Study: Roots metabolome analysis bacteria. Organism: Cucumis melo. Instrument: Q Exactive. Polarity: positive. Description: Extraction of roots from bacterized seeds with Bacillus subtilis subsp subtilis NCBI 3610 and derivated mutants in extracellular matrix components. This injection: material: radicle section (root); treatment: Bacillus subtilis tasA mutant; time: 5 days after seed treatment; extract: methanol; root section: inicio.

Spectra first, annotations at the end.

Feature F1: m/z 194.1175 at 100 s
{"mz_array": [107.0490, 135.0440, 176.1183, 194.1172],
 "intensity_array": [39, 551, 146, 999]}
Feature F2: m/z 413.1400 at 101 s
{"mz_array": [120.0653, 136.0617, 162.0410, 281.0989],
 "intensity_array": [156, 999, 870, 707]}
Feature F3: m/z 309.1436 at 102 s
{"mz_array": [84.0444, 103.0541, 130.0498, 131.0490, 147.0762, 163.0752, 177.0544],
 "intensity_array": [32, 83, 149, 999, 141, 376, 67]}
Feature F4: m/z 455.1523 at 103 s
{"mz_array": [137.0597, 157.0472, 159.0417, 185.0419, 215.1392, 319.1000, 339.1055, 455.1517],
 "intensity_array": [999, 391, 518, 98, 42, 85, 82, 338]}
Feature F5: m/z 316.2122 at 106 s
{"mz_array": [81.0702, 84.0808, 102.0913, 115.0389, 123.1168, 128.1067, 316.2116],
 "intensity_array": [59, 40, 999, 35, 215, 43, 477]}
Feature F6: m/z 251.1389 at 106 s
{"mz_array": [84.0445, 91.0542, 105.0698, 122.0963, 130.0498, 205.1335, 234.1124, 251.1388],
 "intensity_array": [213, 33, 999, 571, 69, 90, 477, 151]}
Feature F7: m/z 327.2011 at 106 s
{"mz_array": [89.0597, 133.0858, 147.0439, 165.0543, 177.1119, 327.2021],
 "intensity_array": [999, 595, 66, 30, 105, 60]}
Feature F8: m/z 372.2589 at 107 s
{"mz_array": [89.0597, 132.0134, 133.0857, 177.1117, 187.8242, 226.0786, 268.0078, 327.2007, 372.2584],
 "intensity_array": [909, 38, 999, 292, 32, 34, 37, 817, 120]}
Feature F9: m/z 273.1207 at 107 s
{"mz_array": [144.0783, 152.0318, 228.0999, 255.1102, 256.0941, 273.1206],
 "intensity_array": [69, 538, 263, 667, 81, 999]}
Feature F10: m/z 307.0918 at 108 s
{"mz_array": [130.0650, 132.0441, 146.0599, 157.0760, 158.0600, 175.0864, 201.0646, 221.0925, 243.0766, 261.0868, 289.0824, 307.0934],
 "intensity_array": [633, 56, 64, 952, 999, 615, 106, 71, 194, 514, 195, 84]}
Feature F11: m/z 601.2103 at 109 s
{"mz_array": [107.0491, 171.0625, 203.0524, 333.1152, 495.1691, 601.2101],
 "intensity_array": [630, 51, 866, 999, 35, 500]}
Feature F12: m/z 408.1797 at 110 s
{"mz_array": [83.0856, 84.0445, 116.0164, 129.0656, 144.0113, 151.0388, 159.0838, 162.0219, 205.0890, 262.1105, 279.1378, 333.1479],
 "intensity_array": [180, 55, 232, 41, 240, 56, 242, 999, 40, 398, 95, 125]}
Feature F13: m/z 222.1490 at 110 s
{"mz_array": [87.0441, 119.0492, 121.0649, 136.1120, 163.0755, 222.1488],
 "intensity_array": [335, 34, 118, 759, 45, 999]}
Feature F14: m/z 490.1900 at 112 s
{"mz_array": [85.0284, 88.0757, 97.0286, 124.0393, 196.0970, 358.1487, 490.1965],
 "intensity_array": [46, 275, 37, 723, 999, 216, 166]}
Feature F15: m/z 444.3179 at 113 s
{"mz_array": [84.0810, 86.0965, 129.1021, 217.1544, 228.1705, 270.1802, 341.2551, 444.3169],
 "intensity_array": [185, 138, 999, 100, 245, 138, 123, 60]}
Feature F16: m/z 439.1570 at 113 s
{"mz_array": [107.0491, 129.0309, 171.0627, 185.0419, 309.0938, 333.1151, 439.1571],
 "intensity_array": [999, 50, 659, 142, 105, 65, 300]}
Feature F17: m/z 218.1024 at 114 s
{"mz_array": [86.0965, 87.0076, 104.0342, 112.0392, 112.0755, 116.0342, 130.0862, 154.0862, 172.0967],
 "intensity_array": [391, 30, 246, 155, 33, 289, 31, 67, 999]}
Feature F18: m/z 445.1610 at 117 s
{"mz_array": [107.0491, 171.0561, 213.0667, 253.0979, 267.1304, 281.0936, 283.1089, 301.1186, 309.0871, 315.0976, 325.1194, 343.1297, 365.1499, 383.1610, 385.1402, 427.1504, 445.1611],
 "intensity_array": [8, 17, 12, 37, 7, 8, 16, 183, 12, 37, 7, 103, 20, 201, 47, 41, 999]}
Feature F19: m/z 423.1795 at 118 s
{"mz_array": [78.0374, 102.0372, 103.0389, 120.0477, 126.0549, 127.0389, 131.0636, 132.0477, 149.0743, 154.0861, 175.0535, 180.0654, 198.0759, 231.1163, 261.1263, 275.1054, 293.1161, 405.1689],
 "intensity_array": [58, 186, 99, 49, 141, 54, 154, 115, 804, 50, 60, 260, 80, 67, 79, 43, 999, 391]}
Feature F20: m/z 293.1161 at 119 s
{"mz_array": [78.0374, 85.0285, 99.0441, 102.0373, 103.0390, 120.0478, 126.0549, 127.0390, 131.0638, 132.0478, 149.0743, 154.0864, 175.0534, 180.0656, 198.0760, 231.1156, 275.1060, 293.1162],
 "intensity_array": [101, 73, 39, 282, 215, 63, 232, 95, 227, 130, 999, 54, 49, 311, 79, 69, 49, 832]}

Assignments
F1 (194.1175): Composition C11H16NO2+; not identified further.
Assigned peaks: 194.1172 precursor; 135.0440 C8H7O2+ loss of C3H9N; 107.0490 C7H7O+ loss of C4H9NO
F2 (413.1400): Neutral formula C15H20N6O8 ([M+H]+); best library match N6-Threonylcarbamoyladenosine, SMILES CC(O)C(NC(=O)Nc1ncnc2c1ncn2C1OC(CO)C(O)C1O)C(=O)O. Compound class: Nucleosides, nucleotides, and analogues > Purine nucleosides.
Assigned peaks: 281.0989 C10H13N6O4+ (*n1cnc2c(NC(=O)NC(C(=O)O)C(C)O)ncnc21); 162.0410 C6H4N5O+; 136.0617 C5H6N5+ protonated adenine; 120.0653 C4H10NO3+ (*NC(C(=O)O)C(C)O)
F3 (309.1436): Level 2: C15H20N2O5 | [M+H]+ | COc1cc(C=CCNC(CCC(N)=O)C(=O)O)ccc1O.
Assigned peaks: 163.0752 C10H11O2+ (*CC=Cc1ccc(O)c(OC)c1); 147.0762 C5H11N2O3+ (*NC(CCC(N)=O)C(=O)O); 131.0490 C9H7O+ loss of C6H14N2O4; 130.0498 C5H8NO3+ (*C(CCC(N)=O)C(=O)O); 103.0541 C8H7+; 84.0444 C4H6NO+
F4 (455.1523): Likely formula C19H28O11 ([M+Na]+, ion C19H28NaO11+). (p = 0.99).
Assigned peaks: 455.1517 precursor; 319.1000 C11H20NaO9+ loss of C8H8O2; 185.0419 C6H10NaO5+; 159.0417 C8H8NaO2+; 157.0472 C5H10NaO4+; 137.0597 C8H9O2+
F5 (316.2122): Likely formula C16H29NO5 ([M+H]+, ion C16H30NO5+). Class: Fatty Acyls.
Assigned peaks: 316.2116 precursor; 128.1067 C7H14NO+ loss of C9H16O4; 123.1168 C9H15+ loss of C7H15NO5; 102.0913 C5H12NO+; 81.0702 C6H9+
Possible structures for C16H29NO5 [M+H]+ (probability): COC(=O)CCC(=O)OCCN1C(C)(C)CC(O)CC1(C)C, p=11%; CC1(C)CC(OC(=O)CCCC(=O)O)CC(C)(C)N1CCO (in silico), p=3%; COC(=O)CCC(=O)OC1CC(C)(C)N(CCO)C(C)(C)C1 (in silico), p=3%; none of these, p=83%
F6 (251.1389): Likely formula C13H18N2O3 ([M+H]+, ion C13H19N2O3+). Class: Carboxylic acids and derivatives. (p = 0.99).
Assigned peaks: 251.1388 precursor; 234.1124 C13H16NO3+ loss of NH3; 205.1335 C12H17N2O+ loss of CH2O2; 130.0498 C5H8NO3+ loss of C8H11N; 122.0963 C8H12N+ loss of C5H7NO3; 105.0698 C8H9+ loss of C5H10N2O3; 84.0445 C4H6NO+ loss of C9H13NO2
Possible structures for C13H18N2O3 [M+H]+ (probability): 2-amino-5-oxo-5-(2-phenylethylamino)pentanoic acid, NC(CCC(=O)NCCc1ccccc1)C(=O)O (in silico), p=23%; none of these, p=77%
F7 (327.2011): Composition C14H31O8+; not identified further. Class: Organooxygen compounds. May be an in-source fragment of F8.
Assigned peaks: 327.2021 precursor; 177.1119 C8H17O4+ loss of C6H14O4; 147.0439 C9H7O2+ loss of C5H24O6; 133.0858 C6H13O3+ loss of C8H18O5; 89.0597 C4H9O2+
F8 (372.2589): Likely formula C16H34O8 ([M+NH4]+, ion C16H38NO8+). Class: Organooxygen compounds.
Assigned peaks: 372.2584 precursor; 327.2007 C14H31O8+ loss of C2H7N; 177.1117 C8H17O4+ loss of C8H21NO4; 133.0857 C6H13O3+; 89.0597 C4H9O2+
Possible structures for C16H34O8 [M+NH4]+ (probability): CCOCCOCCOCCOCCOCCOCCOCCO, p=20%; none of these, p=80%
F9 (273.1207): Likely formula C13H18N2O3 ([M+Na]+, ion C13H18N2NaO3+). Class: Carboxylic acids and derivatives. (p = 0.99).
Assigned peaks: 273.1206 precursor; 256.0941 C13H15NNaO3+ loss of NH3; 255.1102 C13H16N2NaO2+ loss of H2O; 228.0999 C12H15NNaO2+ loss of CH3NO; 152.0318 C5H7NNaO3+ loss of C8H11N; 144.0783 C8H11NNa+ loss of C5H7NO3
F10 (307.0918): Likely formula C14H14N2O6 ([M+H]+, ion C14H15N2O6+). (p = 0.98).
Assigned peaks: 307.0934 precursor; 289.0824 C14H13N2O5+ loss of H2O; 261.0868 C13H13N2O4+ loss of CH2O2; 243.0766 C13H11N2O3+ loss of CH2O2 + H2O; 221.0925 C11H13N2O3+ loss of C3H2O3; 175.0864 C10H11N2O+ loss of C4H4O5; 158.0600 C10H8NO+ loss of C4H7NO5; 157.0760 C10H9N2+ loss of C4H6O6; 146.0599 C9H8NO+ loss of C5H7NO5; 132.0441 C8H6NO+ loss of C6H9NO5; 130.0650 C9H8N+ loss of C5H7NO6
F11 (601.2103): Likely formula C25H38O15 ([M+Na]+, ion C25H38NaO15+). Class: Organooxygen compounds.
Assigned peaks: 601.2101 precursor; 333.1152 C12H22NaO9+; 203.0524 C6H12NaO6+; 171.0625 C6H12NaO4+; 107.0491 C7H7O+
Possible structures for C25H38O15 [M+Na]+ (probability): CCC(C)(OC1OC(CO)C(O)C(O)C1O)C(O)C(=O)OCc1ccc(OC2OC(CO)C(O)C(O)C2O)cc1 (in silico), p=11%; CCC(C)(O)C(OC1OC(CO)C(O)C(O)C1O)C(=O)OCc1ccc(OC2OC(CO)C(O)C(O)C2O)cc1 (in silico), p=3%; none of these, p=86%
F12 (408.1797): Likely formula C16H29N3O7S ([M+H]+, ion C16H30N3O7S+). Class: Carboxylic acids and derivatives. (p = 1.00).
Assigned peaks: 333.1479 C14H25N2O5S+ loss of C2H5NO2; 279.1378 C11H23N2O4S+ loss of C5H7NO3; 262.1105 C11H20NO4S+ loss of C5H10N2O3; 162.0219 C5H8NO3S+; 159.0838 C8H15OS+; 151.0388 C8H7O3+; 144.0113 C5H6NO2S+; 129.0656 C5H9N2O2+; 116.0164 C4H6NOS+; 84.0445 C4H6NO+; 83.0856 C6H11+
Possible structures for C16H29N3O7S [M+H]+ (probability): CCCC(CCO)SCC(NC(=O)CCC(N)C(=O)O)C(=O)NCC(=O)O, p=30%; none of these, p=70%
F13 (222.1490): Composition C13H20NO2+; not identified further. (p = 0.99).
Assigned peaks: 222.1488 precursor; 163.0755 C10H11O2+ loss of C3H9N; 136.1120 C9H14N+ loss of C4H6O2; 121.0649 C8H9O+ loss of C5H11NO; 119.0492 C8H7O+ loss of C5H13NO; 87.0441 C4H7O2+ loss of C9H13N
F14 (490.1900): Composition C21H32NO12+; not identified further. Class: Pyridines and derivatives. (p = 0.99).
Assigned peaks: 490.1965 precursor; 358.1487 C16H24NO8+ loss of C5H8O4; 196.0970 C10H14NO3+; 124.0393 C6H6NO2+; 88.0757 C4H10NO+; 85.0284 C4H5O2+
F15 (444.3179): Likely formula C21H41N5O5 ([M+H]+, ion C21H42N5O5+).
Assigned peaks: 444.3169 precursor; 341.2551 C17H33N4O3+ loss of C4H9NO2; 270.1802 C13H24N3O3+ loss of C8H18N2O2; 228.1705 C11H22N3O2+; 217.1544 C10H21N2O3+; 129.1021 C6H13N2O+; 86.0965 C5H12N+; 84.0810 C5H10N+
F16 (439.1570): Likely formula C19H28O10 ([M+Na]+, ion C19H28NaO10+). Class: Organooxygen compounds.
Assigned peaks: 439.1571 precursor; 333.1151 C12H22NaO9+ loss of C7H6O; 309.0938 C13H18NaO7+ loss of C6H10O3; 185.0419 C6H10NaO5+; 171.0627 C6H12NaO4+; 129.0309 C7H6NaO+; 107.0491 C7H7O+
Possible structures for C19H28O10 [M+Na]+ (probability): CCC(C)(O)C(O)C(=O)OCc1ccc(OC2OC(CO)C(O)C(O)C2O)cc1, p=30%; CCC(O)(C(=O)OCc1ccc(OC2OC(CO)C(O)C(O)C2O)cc1)C(C)O (in silico), p=3%; none of these, p=67%
F17 (218.1024): Likely formula C9H15NO5 ([M+H]+, ion C9H16NO5+). Class: Carboxylic acids and derivatives. (p = 1.00).
Assigned peaks: 172.0967 C8H14NO3+ loss of CH2O2; 154.0862 C8H12NO2+ loss of CH2O2 + H2O; 116.0342 C4H6NO3+ loss of C5H10O2; 112.0392 C5H6NO2+ loss of C4H10O3; 104.0342 C3H6NO3+ loss of C6H10O2; 86.0965 C5H12N+ loss of C4H4O5
Possible structures for C9H15NO5 [M+H]+ (probability): 2-[(2-carboxyacetyl)amino]-4-methylpentanoic acid, CC(C)CC(NC(=O)CC(=O)O)C(=O)O (in silico), p=20%; none of these, p=80%
F18 (445.1610): Likely formula C17H30N2O8S ([M+Na]+, ion C17H30N2NaO8S+). This ion alone may not settle the call.
Assigned peaks: 445.1611 precursor; 427.1504 C17H28N2NaO7S+ loss of H2O; 385.1402 C15H26N2NaO6S+ loss of C2H4O2; 383.1610 C16H28N2NaO5S+ loss of CH2O3; 365.1499 C16H26N2NaO4S+ loss of CH4O4; 343.1297 C13H24N2NaO5S+ loss of C4H6O3; 315.0976 C11H20N2NaO5S+ loss of C6H10O3; 309.0871 C12H18N2NaO4S+ loss of C5H12O4; 283.1089 C11H20N2NaO3S+ loss of C6H10O5; 253.0979 C10H18N2NaO2S+ loss of C7H12O6
F19 (423.1795): Likely formula C17H30N2O8S ([M+H]+, ion C17H31N2O8S+).
Assigned peaks: 405.1689 C17H29N2O7S+ loss of H2O; 293.1161 C11H21N2O5S+ loss of C6H10O3; 275.1054 C11H19N2O4S+ loss of C6H12O4; 261.1263 C11H21N2O3S+ loss of C6H10O5; 231.1163 C10H19N2O2S+ loss of C7H12O6; 198.0759 C9H12NO4+; 180.0654 C9H10NO3+; 154.0861 C8H12NO2+; 149.0743 C5H13N2OS+; 132.0477 C5H10NOS+; 131.0636 C5H11N2S+; 127.0389 C6H7O3+; 126.0549 C6H8NO2+; 120.0477 C4H10NOS+; 103.0389 C4H7O3+; 102.0372 C4H8NS+; 78.0374 C2H8NS+
Possible structures for C17H30N2O8S [M+H]+ (probability): CC(C)(CO)C(O)C(=O)NCCC(=O)NCCSC(=O)CC(O)CCC(=O)O, p=11%; CC(O)(CC(=O)O)CC(=O)SCCNC(=O)CCNC(=O)C(O)C(C)(C)CO (in silico), p=5%; none of these, p=84%
F20 (293.1161): Composition C11H21N2O5S+; not identified further.
Assigned peaks: 293.1162 precursor; 275.1060 C11H19N2O4S+ loss of H2O; 231.1156 C10H19N2O2S+ loss of CH2O3; 198.0760 C9H12NO4+ loss of C2H9NOS; 180.0656 C9H10NO3+ loss of C2H11NO2S; 175.0534 C6H11N2O2S+ loss of C5H10O3; 154.0864 C8H12NO2+ loss of C3H9NO3S; 149.0743 C5H13N2OS+ loss of C6H8O4; 132.0478 C5H10NOS+ loss of C6H11NO4; 131.0638 C5H11N2S+ loss of C6H10O5; 127.0390 C6H7O3+ loss of C5H14N2O2S; 126.0549 C6H8NO2+ loss of C5H13NO3S; 120.0478 C4H10NOS+ loss of C7H11NO4; 103.0390 C4H7O3+ loss of C7H14N2O2S; 102.0373 C4H8NS+ loss of C7H13NO5; 85.0285 C4H5O2+; 78.0374 C2H8NS+
